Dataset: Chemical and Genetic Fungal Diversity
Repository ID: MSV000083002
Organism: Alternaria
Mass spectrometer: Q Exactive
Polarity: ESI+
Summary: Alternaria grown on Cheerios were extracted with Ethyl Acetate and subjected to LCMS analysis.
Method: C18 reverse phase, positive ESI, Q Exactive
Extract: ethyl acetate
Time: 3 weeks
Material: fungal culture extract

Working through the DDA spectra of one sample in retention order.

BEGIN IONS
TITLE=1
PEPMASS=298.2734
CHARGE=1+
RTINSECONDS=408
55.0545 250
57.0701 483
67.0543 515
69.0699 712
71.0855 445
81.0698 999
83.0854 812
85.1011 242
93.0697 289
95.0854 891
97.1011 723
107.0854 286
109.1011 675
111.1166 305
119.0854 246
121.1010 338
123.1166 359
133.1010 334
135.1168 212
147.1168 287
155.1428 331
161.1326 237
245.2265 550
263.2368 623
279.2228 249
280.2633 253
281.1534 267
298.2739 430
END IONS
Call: Composition C18H36NO2+; not identified further. Confidence 1.00.
Peaks:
- 55.0545: C4H7+
- 57.0701: C4H9+
- 67.0543: C5H7+
- 69.0699: C5H9+
- 71.0855: C5H11+
- 81.0698: C6H9+
- 83.0854: C6H11+
- 85.1011: C6H13+
- 93.0697: C7H9+
- 95.0854: C7H11+
- 97.1011: C7H13+
- 107.0854: C8H11+
- 109.1011: C8H13+
- 111.1166: C8H15+
- 119.0854: C9H11+
- 121.1010: C9H13+
- 123.1166: C9H15+
- 133.1010: C10H13+
- 135.1168: C10H15+
- 147.1168: C11H15+
- 155.1428: C10H19O+
- 161.1326: C12H17+
- 245.2265: C18H29+ (2 H2O + NH3 lost)
- 263.2368: C18H31O+ (H2O + NH3 lost)
- 280.2633: C18H34NO+ (H2O lost)
- 298.2739: precursor

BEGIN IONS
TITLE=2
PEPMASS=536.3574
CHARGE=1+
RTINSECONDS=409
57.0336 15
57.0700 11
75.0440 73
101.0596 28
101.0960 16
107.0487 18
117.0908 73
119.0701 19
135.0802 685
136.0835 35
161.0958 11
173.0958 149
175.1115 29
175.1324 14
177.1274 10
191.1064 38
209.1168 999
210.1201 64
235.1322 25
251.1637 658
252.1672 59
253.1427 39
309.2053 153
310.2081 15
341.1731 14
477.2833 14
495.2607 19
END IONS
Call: Likely formula C30H46O7 ([M+NH4]+, ion C30H50NO7+). Confidence 0.97.
Peaks:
- 75.0440: C3H7O2+
- 117.0908: C6H13O2+
- 135.0802: C9H11O+
- 173.0958: C12H13O+
- 209.1168: C12H17O3+
- 251.1637: C15H23O3+
- 309.2053: C18H29O4+

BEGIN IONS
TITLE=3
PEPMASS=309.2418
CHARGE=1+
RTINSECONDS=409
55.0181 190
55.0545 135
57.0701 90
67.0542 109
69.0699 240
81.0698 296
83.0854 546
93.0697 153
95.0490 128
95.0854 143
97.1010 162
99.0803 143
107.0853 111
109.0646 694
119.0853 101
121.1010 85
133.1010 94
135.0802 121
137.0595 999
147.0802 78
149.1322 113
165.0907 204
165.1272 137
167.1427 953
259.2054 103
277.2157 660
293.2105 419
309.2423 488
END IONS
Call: Composition C19H33O3+; not identified further. Confidence 0.94.
Peaks:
- 55.0181: C3H3O+
- 55.0545: C4H7+
- 57.0701: C4H9+
- 67.0542: C5H7+
- 69.0699: C5H9+
- 81.0698: C6H9+
- 83.0854: C6H11+
- 93.0697: C7H9+
- 95.0490: C6H7O+
- 95.0854: C7H11+
- 97.1010: C7H13+
- 99.0803: C6H11O+
- 107.0853: C8H11+
- 109.0646: C7H9O+
- 119.0853: C9H11+
- 121.1010: C9H13+
- 133.1010: C10H13+
- 135.0802: C9H11O+
- 137.0595: C8H9O2+
- 147.0802: C10H11O+
- 149.1322: C11H17+
- 165.0907: C10H13O2+
- 165.1272: C11H17O+
- 167.1427: C11H19O+
- 259.2054: C18H27O+ (CH6O2 lost)
- 277.2157: C18H29O2+ (CH4O lost)
- 293.2105: C18H29O3+ (CH4 lost)
- 309.2423: precursor

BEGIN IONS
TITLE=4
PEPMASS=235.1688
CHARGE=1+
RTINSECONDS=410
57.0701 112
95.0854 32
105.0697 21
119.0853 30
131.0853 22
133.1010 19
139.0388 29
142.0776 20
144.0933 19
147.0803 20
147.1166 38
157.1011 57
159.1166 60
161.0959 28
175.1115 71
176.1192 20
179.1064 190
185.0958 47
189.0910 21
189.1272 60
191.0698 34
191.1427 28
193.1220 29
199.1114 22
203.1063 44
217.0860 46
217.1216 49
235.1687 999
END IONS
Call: Composition C15H23O2+; not identified further. Confidence 0.99.
Peaks:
- 57.0701: C4H9+
- 95.0854: C7H11+
- 105.0697: C8H9+
- 119.0853: C9H11+
- 131.0853: C10H11+
- 133.1010: C10H13+
- 144.0933: C11H12+•
- 147.0803: C10H11O+ (C5H12O lost)
- 147.1166: C11H15+ (C4H8O2 lost)
- 157.1011: C12H13+ (C3H10O2 lost)
- 159.1166: C12H15+ (C3H8O2 lost)
- 161.0959: C11H13O+ (C4H10O lost)
- 175.1115: C12H15O+ (C3H8O lost)
- 176.1192: C12H16O+•
- 179.1064: C11H15O2+ (C4H8 lost)
- 189.1272: C13H17O+ (C2H6O lost)
- 191.1427: C13H19O+ (C2H4O lost)
- 193.1220: C12H17O2+ (C3H6 lost)
- 235.1687: precursor

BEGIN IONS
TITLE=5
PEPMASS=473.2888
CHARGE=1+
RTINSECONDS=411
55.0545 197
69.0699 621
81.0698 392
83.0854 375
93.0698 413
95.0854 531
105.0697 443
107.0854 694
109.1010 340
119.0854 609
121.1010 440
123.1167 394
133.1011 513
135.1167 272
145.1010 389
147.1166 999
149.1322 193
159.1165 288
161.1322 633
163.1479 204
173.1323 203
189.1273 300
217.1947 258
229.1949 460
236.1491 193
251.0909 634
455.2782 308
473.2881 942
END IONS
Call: Composition C28H41O6+; not identified further. Confidence 0.96.
Peaks:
- 55.0545: C4H7+
- 69.0699: C5H9+
- 81.0698: C6H9+
- 83.0854: C6H11+
- 93.0698: C7H9+
- 95.0854: C7H11+
- 105.0697: C8H9+
- 107.0854: C8H11+
- 109.1010: C8H13+
- 119.0854: C9H11+
- 121.1010: C9H13+
- 123.1167: C9H15+
- 133.1011: C10H13+
- 135.1167: C10H15+
- 145.1010: C11H13+
- 147.1166: C11H15+
- 149.1322: C11H17+
- 159.1165: C12H15+
- 161.1322: C12H17+
- 163.1479: C12H19+
- 173.1323: C13H17+
- 189.1273: C13H17O+
- 217.1947: C16H25+
- 229.1949: C17H25+
- 251.0909: C13H15O5+
- 455.2782: C28H39O5+ (H2O lost)
- 473.2881: precursor

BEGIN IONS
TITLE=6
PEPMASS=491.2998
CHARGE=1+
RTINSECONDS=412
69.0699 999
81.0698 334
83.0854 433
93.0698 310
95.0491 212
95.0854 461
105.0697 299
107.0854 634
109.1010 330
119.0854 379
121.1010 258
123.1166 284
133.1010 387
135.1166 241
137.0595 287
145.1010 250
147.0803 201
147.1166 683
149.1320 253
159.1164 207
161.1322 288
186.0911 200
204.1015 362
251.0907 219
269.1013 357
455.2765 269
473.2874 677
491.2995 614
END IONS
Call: Composition C28H43O7+; not identified further. Confidence 0.97.
Peaks:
- 69.0699: C5H9+
- 81.0698: C6H9+
- 83.0854: C6H11+
- 93.0698: C7H9+
- 95.0491: C6H7O+
- 95.0854: C7H11+
- 105.0697: C8H9+
- 107.0854: C8H11+
- 109.1010: C8H13+
- 119.0854: C9H11+
- 121.1010: C9H13+
- 123.1166: C9H15+
- 133.1010: C10H13+
- 135.1166: C10H15+
- 137.0595: C8H9O2+
- 145.1010: C11H13+
- 147.0803: C10H11O+
- 147.1166: C11H15+
- 149.1320: C11H17+
- 159.1164: C12H15+
- 161.1322: C12H17+
- 251.0907: C13H15O5+
- 269.1013: C13H17O6+
- 473.2874: C28H41O6+ (H2O lost)
- 491.2995: precursor

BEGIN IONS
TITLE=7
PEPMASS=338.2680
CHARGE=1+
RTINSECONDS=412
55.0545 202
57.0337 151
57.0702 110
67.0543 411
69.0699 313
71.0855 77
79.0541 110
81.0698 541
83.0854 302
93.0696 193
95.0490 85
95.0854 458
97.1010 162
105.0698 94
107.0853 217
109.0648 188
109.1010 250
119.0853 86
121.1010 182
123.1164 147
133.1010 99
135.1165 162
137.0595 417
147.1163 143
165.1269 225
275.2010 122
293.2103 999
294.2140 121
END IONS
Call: Composition C20H36NO3+; not identified further. Confidence 0.99.
Peaks:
- 55.0545: C4H7+
- 57.0337: C3H5O+
- 57.0702: C4H9+
- 67.0543: C5H7+
- 69.0699: C5H9+
- 71.0855: C5H11+
- 79.0541: C6H7+
- 81.0698: C6H9+
- 83.0854: C6H11+
- 93.0696: C7H9+
- 95.0490: C6H7O+
- 95.0854: C7H11+
- 97.1010: C7H13+
- 105.0698: C8H9+
- 107.0853: C8H11+
- 109.0648: C7H9O+
- 109.1010: C8H13+
- 119.0853: C9H11+
- 121.1010: C9H13+
- 123.1164: C9H15+
- 133.1010: C10H13+
- 135.1165: C10H15+
- 137.0595: C8H9O2+
- 147.1163: C11H15+
- 165.1269: C11H17O+
- 275.2010: C18H27O2+ (C2H9NO lost)
- 293.2103: C18H29O3+ (C2H7N lost)

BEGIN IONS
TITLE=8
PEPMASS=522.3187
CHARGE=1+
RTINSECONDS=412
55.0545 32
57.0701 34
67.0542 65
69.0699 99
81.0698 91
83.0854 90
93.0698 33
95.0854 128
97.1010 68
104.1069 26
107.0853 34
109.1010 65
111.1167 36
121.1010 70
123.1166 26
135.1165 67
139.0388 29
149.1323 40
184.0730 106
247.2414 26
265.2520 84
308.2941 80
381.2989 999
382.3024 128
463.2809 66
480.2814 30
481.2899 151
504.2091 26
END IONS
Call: Composition C25H49NO8P+; not identified further. Confidence 1.00.
Peaks:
- 67.0542: C5H7+
- 69.0699: C5H9+
- 81.0698: C6H9+
- 83.0854: C6H11+
- 95.0854: C7H11+
- 97.1010: C7H13+
- 109.1010: C8H13+
- 121.1010: C9H13+
- 135.1165: C10H15+
- 149.1323: C11H17+
- 184.0730: C5H15NO4P+
- 265.2520: C18H33O+
- 308.2941: C20H38NO+
- 381.2989: C23H41O4+
- 463.2809: C23H44O7P+ (C2H5NO lost)

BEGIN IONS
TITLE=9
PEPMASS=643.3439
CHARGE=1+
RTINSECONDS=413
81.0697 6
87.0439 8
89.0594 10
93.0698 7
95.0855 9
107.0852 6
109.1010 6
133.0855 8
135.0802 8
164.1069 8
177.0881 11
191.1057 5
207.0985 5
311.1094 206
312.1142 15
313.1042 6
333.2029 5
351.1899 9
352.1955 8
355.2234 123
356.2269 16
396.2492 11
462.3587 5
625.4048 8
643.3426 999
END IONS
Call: Likely formula C34H52O10 ([M+Na]+, ion C34H52NaO10+). Confidence 0.96.
Peaks:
- 95.0855: C7H11+
- 177.0881: C9H14NaO2+
- 311.1094: C13H20NaO7+
- 355.2234: C21H32NaO3+
- 643.3426: precursor

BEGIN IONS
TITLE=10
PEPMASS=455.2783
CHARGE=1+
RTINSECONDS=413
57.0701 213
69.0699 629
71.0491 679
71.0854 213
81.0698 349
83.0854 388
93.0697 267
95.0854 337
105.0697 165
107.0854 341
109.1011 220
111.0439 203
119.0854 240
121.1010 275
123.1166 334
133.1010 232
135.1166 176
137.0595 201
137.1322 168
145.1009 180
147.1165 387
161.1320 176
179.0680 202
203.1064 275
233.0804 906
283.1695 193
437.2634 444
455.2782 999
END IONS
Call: Tentative composition C28H39O5+. Confidence 0.81.
Peaks:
- 57.0701: C4H9+
- 69.0699: C5H9+
- 71.0491: C4H7O+
- 71.0854: C5H11+
- 81.0698: C6H9+
- 83.0854: C6H11+
- 93.0697: C7H9+
- 95.0854: C7H11+
- 105.0697: C8H9+
- 107.0854: C8H11+
- 109.1011: C8H13+
- 111.0439: C6H7O2+
- 119.0854: C9H11+
- 121.1010: C9H13+
- 123.1166: C9H15+
- 133.1010: C10H13+
- 135.1166: C10H15+
- 137.0595: C8H9O2+
- 137.1322: C10H17+
- 145.1009: C11H13+
- 147.1165: C11H15+
- 161.1320: C12H17+
- 203.1064: C13H15O2+
- 233.0804: C13H13O4+
- 283.1695: C19H23O2+
- 455.2782: precursor

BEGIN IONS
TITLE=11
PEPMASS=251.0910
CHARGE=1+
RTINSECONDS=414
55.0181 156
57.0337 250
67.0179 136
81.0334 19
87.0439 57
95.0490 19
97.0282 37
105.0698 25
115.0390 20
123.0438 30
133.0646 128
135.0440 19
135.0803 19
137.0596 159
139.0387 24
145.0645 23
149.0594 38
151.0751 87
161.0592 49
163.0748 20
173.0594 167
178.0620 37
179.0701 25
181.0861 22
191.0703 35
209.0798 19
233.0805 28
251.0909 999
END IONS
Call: Composition C13H15O5+; not identified further. Confidence 1.00.
Peaks:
- 55.0181: C3H3O+
- 57.0337: C3H5O+
- 67.0179: C4H3O+
- 81.0334: C5H5O+
- 87.0439: C4H7O2+
- 95.0490: C6H7O+
- 97.0282: C5H5O2+
- 105.0698: C8H9+
- 115.0390: C5H7O3+
- 123.0438: C7H7O2+
- 133.0646: C9H9O+
- 135.0440: C8H7O2+
- 135.0803: C9H11O+
- 137.0596: C8H9O2+
- 139.0387: C7H7O3+
- 145.0645: C10H9O+
- 149.0594: C9H9O2+
- 151.0751: C9H11O2+
- 161.0592: C10H9O2+ (C3H6O3 lost)
- 163.0748: C10H11O2+ (C3H4O3 lost)
- 173.0594: C11H9O2+ (C2H6O3 lost)
- 178.0620: C10H10O3+•
- 179.0701: C10H11O3+ (C3H4O2 lost)
- 181.0861: C10H13O3+ (C3H2O2 lost)
- 191.0703: C11H11O3+ (C2H4O2 lost)
- 209.0798: C11H13O4+ (C2H2O lost)
- 233.0805: C13H13O4+ (H2O lost)
- 251.0909: precursor

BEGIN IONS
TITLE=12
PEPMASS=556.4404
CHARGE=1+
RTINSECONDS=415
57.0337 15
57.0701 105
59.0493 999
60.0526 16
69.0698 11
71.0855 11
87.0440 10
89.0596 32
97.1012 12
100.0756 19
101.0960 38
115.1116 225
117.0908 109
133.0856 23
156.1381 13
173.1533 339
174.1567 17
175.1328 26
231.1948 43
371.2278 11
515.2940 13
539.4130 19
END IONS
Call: Likely formula C28H58O9 ([M+NH4]+, ion C28H62NO9+). Class: Organooxygen compounds. Confidence 0.98.
Peaks:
- 57.0701: C4H9+
- 59.0493: C3H7O+
- 115.1116: C7H15O+
- 117.0908: C6H13O2+
- 173.1533: C10H21O2+
- 231.1948: C13H27O3+
Chance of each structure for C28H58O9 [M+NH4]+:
- CCCCOCC(C)OCC(C)OCC(C)OCC(C)OCC(C)OCC(C)OCC(C)OCC(C)O: 49%
- CCCCOC(C)COC(C)COC(C)COC(C)COC(C)COC(C)COC(C)COC(C)CO: 8%
- something else: 43%
